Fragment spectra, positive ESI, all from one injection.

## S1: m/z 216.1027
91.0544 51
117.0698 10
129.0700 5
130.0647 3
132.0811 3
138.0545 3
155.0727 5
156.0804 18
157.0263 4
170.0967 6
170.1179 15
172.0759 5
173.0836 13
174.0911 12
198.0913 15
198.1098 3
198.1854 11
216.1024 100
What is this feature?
Composition C13H14NO2+; not identified further. Elutes at 8.6 min.
Fragment ions: 91.0544 C7H7+; 117.0698 C9H9+ loss of C4H5NO2; 129.0700 C10H9+ loss of C3H5NO2; 130.0647 C9H8N+ loss of C4H6O2; 132.0811 C9H10N+ loss of C4H4O2; 138.0545 C7H8NO2+ loss of C6H6; 156.0804 C11H10N+ loss of C2H4O2; 170.0967 C12H12N+ loss of CH2O2; 172.0759 C11H10NO+ loss of C2H4O; 173.0836 C11H11NO+•; 174.0911 C11H12NO+ loss of C2H2O; 198.0913 C13H12NO+ loss of H2O; 216.1024 C13H14NO2+ precursor

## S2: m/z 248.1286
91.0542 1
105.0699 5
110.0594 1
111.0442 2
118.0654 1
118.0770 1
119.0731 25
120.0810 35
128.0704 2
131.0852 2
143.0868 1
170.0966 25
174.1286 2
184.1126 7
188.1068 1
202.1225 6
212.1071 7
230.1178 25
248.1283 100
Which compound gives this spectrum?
Composition C14H18NO3+; not identified further. Elutes at 8.7 min.
Fragment ions: 91.0542 C7H7+; 105.0699 C8H9+; 111.0442 C6H7O2+; 119.0731 C8H9N+•; 120.0810 C8H10N+; 128.0704 C6H10NO2+; 131.0852 C10H11+; 170.0966 C12H12N+ loss of C2H6O3; 174.1286 C12H16N+ loss of C2H2O3; 184.1126 C13H14N+ loss of CH2O2 + H2O; 202.1225 C13H16NO+ loss of CH2O2; 212.1071 C14H14NO+ loss of 2 H2O; 230.1178 C14H16NO2+ loss of H2O; 248.1283 C14H18NO3+ precursor

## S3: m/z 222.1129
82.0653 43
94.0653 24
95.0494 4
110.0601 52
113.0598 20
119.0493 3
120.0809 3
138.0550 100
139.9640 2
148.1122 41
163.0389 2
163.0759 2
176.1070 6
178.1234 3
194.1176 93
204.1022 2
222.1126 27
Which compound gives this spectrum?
Likely formula C12H15NO3 ([M+H]+, ion C12H16NO3+). Elutes at 8.9 min.
Fragment ions: 82.0653 C5H8N+; 94.0653 C6H8N+; 110.0601 C6H8NO+; 113.0598 C6H9O2+; 138.0550 C7H8NO2+ loss of C5H8O; 148.1122 C10H14N+ loss of C2H2O3; 176.1070 C11H14NO+ loss of CH2O2; 194.1176 C11H16NO2+ loss of CO; 222.1126 C12H16NO3+ precursor
Candidates for C12H15NO3 [M+H]+, with the chance of each: 0.29 CCC(C)C1C(=O)OCc2ccc(C=O)n21; 0.03 Cc1ccc(C=O)n1C1C(=O)OC(C)C1C (in silico); 0.68 other

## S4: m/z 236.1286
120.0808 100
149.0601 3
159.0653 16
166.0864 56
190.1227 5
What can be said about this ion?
Likely formula C13H17NO3 ([M+H]+, ion C13H18NO3+). Class: Carboxylic acids and derivatives. Elutes at 9.0 min.
Fragment ions: 120.0808 C8H10N+; 166.0864 C9H12NO2+ loss of C4H6O; 190.1227 C12H16NO+ loss of CH2O2
Candidates for C13H17NO3 [M+H]+, with the chance of each: 0.11 2-(2-methylpropanoylamino)-3-phenylpropanoic acid, CC(C)C(=O)NC(Cc1ccccc1)C(=O)O; 0.06 Phe-C4:0, CCCC(=O)NC(Cc1ccccc1)C(=O)O; 0.83 other

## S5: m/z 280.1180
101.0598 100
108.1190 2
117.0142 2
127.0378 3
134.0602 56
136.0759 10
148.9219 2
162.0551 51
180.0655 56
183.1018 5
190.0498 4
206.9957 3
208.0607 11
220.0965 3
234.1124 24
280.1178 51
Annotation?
Composition C14H18NO5+; not identified further. Elutes at 9.0 min.
Fragment ions: 101.0598 C5H9O2+; 134.0602 C8H8NO+; 136.0759 C8H10NO+; 162.0551 C9H8NO2+; 180.0655 C9H10NO3+; 183.1018 C10H15O3+ loss of C4H3NO2; 208.0607 C10H10NO4+ loss of C4H8O; 234.1124 C13H16NO3+ loss of CH2O2; 280.1178 C14H18NO5+ precursor

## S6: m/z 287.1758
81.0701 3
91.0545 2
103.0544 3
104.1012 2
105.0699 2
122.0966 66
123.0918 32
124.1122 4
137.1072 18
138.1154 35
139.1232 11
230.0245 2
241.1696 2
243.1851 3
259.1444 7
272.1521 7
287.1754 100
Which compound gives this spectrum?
Likely formula C17H22N2O2 ([M+H]+, ion C17H23N2O2+). Elutes at 9.2 min.
Fragment ions: 81.0701 C6H9+; 103.0544 C8H7+; 122.0966 C8H12N+; 123.0918 C7H11N2+; 124.1122 C8H14N+; 137.1072 C8H13N2+; 139.1232 C8H15N2+; 259.1444 C15H19N2O2+ loss of C2H4; 287.1754 C17H23N2O2+ precursor

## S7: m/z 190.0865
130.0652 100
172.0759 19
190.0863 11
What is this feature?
Likely formula C11H11NO2 ([M+H]+, ion C11H12NO2+). Elutes at 9.4 min.
Fragment ions: 130.0652 C9H8N+ loss of C2H4O2; 172.0759 C11H10NO+ loss of H2O; 190.0863 C11H12NO2+ precursor
Candidates for C11H11NO2 [M+H]+, with the chance of each: 0.30 Indole-3-propionic acid, O=C(O)CCc1c[nH]c2ccccc12; 0.03 2-(1,2-dihydroquinolin-2-yl)acetic acid, O=C(O)CC1C=Cc2ccccc2N1; 0.67 other

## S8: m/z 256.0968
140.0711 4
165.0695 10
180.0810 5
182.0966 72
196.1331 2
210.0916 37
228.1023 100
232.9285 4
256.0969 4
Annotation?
Likely formula C15H13NO3 ([M+H]+, ion C15H14NO3+). Elutes at 9.4 min.
Fragment ions: 140.0711 C7H10NO2+; 165.0695 C13H9+ loss of C2H5NO3; 180.0810 C13H10N+ loss of C2H4O3; 182.0966 C13H12N+ loss of C2H2O3; 210.0916 C14H12NO+ loss of CH2O2; 228.1023 C14H14NO2+ loss of CO; 256.0969 C15H14NO3+ precursor
Candidates for C15H13NO3 [M+H]+, with the chance of each: 0.31 O=Cc1ccc2n1C(Cc1ccccc1)C(=O)OC2; 0.69 other

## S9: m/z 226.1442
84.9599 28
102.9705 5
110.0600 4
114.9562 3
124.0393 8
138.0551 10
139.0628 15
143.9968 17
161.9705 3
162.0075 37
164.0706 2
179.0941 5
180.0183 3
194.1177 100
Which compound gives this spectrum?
Likely formula C12H19NO3 ([M+H]+, ion C12H20NO3+). Elutes at 9.5 min.
Fragment ions: 110.0600 C6H8NO+; 124.0393 C6H6NO2+; 138.0551 C7H8NO2+ loss of C5H12O; 139.0628 C7H9NO2+•; 194.1177 C11H16NO2+ loss of CH4O

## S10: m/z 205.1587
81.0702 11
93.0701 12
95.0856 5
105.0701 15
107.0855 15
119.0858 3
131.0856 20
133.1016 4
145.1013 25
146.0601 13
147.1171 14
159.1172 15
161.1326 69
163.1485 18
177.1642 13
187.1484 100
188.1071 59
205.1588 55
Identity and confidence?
Composition C14H21O+; not identified further. Elutes at 9.8 min.
Fragment ions: 81.0702 C6H9+; 93.0701 C7H9+; 95.0856 C7H11+; 105.0701 C8H9+; 107.0855 C8H11+ loss of C6H10O; 131.0856 C10H11+ loss of C4H10O; 133.1016 C10H13+ loss of C4H8O; 145.1013 C11H13+ loss of C3H8O; 147.1171 C11H15+ loss of C3H6O; 159.1172 C12H15+ loss of C2H6O; 161.1326 C12H17+ loss of C2H4O; 163.1485 C12H19+ loss of C2H2O; 177.1642 C13H21+ loss of CO; 187.1484 C14H19+ loss of H2O; 205.1588 C14H21O+ precursor

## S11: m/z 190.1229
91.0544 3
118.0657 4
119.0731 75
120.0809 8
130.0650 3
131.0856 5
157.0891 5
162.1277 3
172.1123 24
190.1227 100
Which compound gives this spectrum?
Composition C12H16NO+; not identified further. Elutes at 10.0 min.
Fragment ions: 91.0544 C7H7+ loss of C5H9NO; 118.0657 C8H8N+ loss of C4H8O; 119.0731 C8H9N+•; 120.0809 C8H10N+ loss of C4H6O; 130.0650 C9H8N+ loss of C3H8O; 131.0856 C10H11+ loss of C2H5NO; 162.1277 C11H16N+ loss of CO; 172.1123 C12H14N+ loss of H2O; 190.1227 C12H16NO+ precursor
Candidates for C12H17NO2 [M+H-H2O]+, with the chance of each: 0.16 CC(=O)C(C)NCC(O)c1ccccc1 (in silico); 0.84 other

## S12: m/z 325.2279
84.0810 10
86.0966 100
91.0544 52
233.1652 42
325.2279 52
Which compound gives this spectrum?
C21H29N2O, seen as [M]+; assigned to Denatonium, CC[N+](CC)(CC(=O)Nc1c(C)cccc1C)Cc1ccccc1. Class: Carboxylic acids and derivatives. Elutes at 10.2 min.
Fragment ions: 84.0810 C5H10N+; 86.0966 C5H12N+; 91.0544 C7H7+ benzyl/tropylium; 233.1652 C14H21N2O+ loss of C7H8; 325.2279 C21H29N2O+ precursor
Candidates for C21H29N2O [M]+, with the chance of each: 0.90 Denatonium, CC[N+](CC)(CC(=O)Nc1c(C)cccc1C)Cc1ccccc1; 0.10 other

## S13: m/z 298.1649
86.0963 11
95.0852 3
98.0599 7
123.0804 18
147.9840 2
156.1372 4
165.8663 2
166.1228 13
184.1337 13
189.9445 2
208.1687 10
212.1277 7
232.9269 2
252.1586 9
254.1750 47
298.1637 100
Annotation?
Composition C15H24NO5+; not identified further. Elutes at 10.2 min.
Fragment ions: 86.0963 C5H12N+; 95.0852 C7H11+; 98.0599 C5H8NO+; 123.0804 C8H11O+; 166.1228 C10H16NO+; 184.1337 C10H18NO2+; 208.1687 C13H22NO+ loss of C2H2O4; 212.1277 C11H18NO3+ loss of C4H6O2; 252.1586 C14H22NO3+ loss of CH2O2; 254.1750 C14H24NO3+ loss of CO2; 298.1637 C15H24NO5+ precursor

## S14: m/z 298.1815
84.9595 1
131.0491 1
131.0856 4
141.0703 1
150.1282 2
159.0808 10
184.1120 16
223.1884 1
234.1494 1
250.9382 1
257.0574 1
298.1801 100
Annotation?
Composition C19H24NO2+; not identified further. Elutes at 10.4 min.
Fragment ions: 131.0491 C9H7O+; 131.0856 C10H11+; 141.0703 C11H9+; 150.1282 C10H16N+; 159.0808 C11H11O+; 184.1120 C13H14N+; 234.1494 C14H20NO2+ loss of C5H4; 298.1801 C19H24NO2+ precursor

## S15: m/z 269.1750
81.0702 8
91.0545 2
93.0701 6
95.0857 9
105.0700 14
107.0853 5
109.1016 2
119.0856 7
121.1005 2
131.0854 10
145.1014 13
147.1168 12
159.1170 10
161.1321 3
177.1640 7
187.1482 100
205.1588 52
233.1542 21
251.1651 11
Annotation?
Likely formula C15H24O4 ([M+H]+, ion C15H25O4+). Elutes at 10.5 min.
Fragment ions: 81.0702 C6H9+; 93.0701 C7H9+; 95.0857 C7H11+; 105.0700 C8H9+; 107.0853 C8H11+; 119.0856 C9H11+; 131.0854 C10H11+; 145.1014 C11H13+; 147.1168 C11H15+; 159.1170 C12H15+; 177.1640 C13H21+ loss of C2H4O4; 187.1482 C14H19+ loss of CH6O4; 205.1588 C14H21O+ loss of CH2O2 + H2O; 233.1542 C15H21O2+ loss of 2 H2O; 251.1651 C15H23O3+ loss of H2O

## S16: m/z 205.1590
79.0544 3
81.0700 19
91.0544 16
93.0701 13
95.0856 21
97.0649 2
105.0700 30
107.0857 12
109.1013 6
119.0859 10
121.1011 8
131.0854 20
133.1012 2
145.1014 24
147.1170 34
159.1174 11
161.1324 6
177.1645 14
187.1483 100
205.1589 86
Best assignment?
Composition C14H21O+; not identified further. Elutes at 10.5 min.
Fragment ions: 81.0700 C6H9+; 91.0544 C7H7+; 93.0701 C7H9+; 95.0856 C7H11+; 105.0700 C8H9+; 107.0857 C8H11+ loss of C6H10O; 109.1013 C8H13+ loss of C6H8O; 119.0859 C9H11+ loss of C5H10O; 121.1011 C9H13+ loss of C5H8O; 131.0854 C10H11+ loss of C4H10O; 145.1014 C11H13+ loss of C3H8O; 147.1170 C11H15+ loss of C3H6O; 159.1174 C12H15+ loss of C2H6O; 161.1324 C12H17+ loss of C2H4O; 177.1645 C13H21+ loss of CO; 187.1483 C14H19+ loss of H2O; 205.1589 C14H21O+ precursor

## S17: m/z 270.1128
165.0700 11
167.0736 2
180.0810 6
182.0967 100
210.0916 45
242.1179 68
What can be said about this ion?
Likely formula C16H15NO3 ([M+H]+, ion C16H16NO3+). Elutes at 10.6 min.
Fragment ions: 165.0700 C13H9+; 180.0810 C13H10N+ loss of C3H6O3; 182.0967 C13H12N+ loss of C3H4O3; 210.0916 C14H12NO+ loss of C2H4O2; 242.1179 C15H16NO2+ loss of CO

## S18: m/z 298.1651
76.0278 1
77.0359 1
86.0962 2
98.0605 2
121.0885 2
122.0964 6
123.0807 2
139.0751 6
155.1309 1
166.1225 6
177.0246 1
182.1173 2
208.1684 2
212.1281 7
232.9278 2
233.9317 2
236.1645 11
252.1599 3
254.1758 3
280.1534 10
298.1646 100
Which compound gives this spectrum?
Likely formula C15H23NO5 ([M+H]+, ion C15H24NO5+). Elutes at 10.7 min.
Fragment ions: 86.0962 C5H12N+; 98.0605 C5H8NO+; 121.0885 C8H11N+•; 122.0964 C8H12N+; 123.0807 C8H11O+; 139.0751 C8H11O2+; 166.1225 C10H16NO+; 182.1173 C10H16NO2+; 208.1684 C13H22NO+ loss of C2H2O4; 212.1281 C11H18NO3+ loss of C4H6O2; 236.1645 C14H22NO2+ loss of CH2O3; 252.1599 C14H22NO3+ loss of CH2O2; 254.1758 C14H24NO3+ loss of CO2; 280.1534 C15H22NO4+ loss of H2O; 298.1646 C15H24NO5+ precursor

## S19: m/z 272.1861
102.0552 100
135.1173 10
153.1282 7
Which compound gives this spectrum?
Level 2: 3-hydroxy-C10-homoserine lactone | C14H25NO4 | [M+H]+ | CCCCCCCC(O)CC(=O)NC1CCOC1=O. Class: Organic acids and derivatives / Carboxylic acids and derivatives. Elutes at 11.2 min.
Fragment ions: 102.0552 C4H8NO2+ from *NC1CCOC1=O; 135.1173 C10H15+; 153.1282 C10H17O+

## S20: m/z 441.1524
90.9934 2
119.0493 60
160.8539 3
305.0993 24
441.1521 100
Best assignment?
Composition C22H26NaO8+; not identified further. Elutes at 11.4 min.
Fragment ions: 119.0493 C8H7O+; 305.0993 C14H18NaO6+; 441.1521 C22H26NaO8+ precursor
Candidates for C22H26O8 [M+Na]+, with the chance of each: 0.26 Cc1ccccc1C(=O)Oc1ccc(CCOC2OC(CO)C(O)C(O)C2O)cc1; 0.05 Cc1ccc(C(=O)Oc2ccc(CCOC3OC(CO)C(O)C(O)C3O)cc2)cc1; 0.69 other

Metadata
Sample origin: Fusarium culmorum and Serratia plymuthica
Mass spectrometer: Q-Exactive
Study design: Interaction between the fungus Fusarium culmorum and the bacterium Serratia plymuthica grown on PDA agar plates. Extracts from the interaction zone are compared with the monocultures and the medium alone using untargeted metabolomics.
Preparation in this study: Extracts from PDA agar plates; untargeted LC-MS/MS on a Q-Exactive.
Run details: medium: PDA agar; treatment: co-culture interaction zone
Study: Fusarium - Serratia Interaction
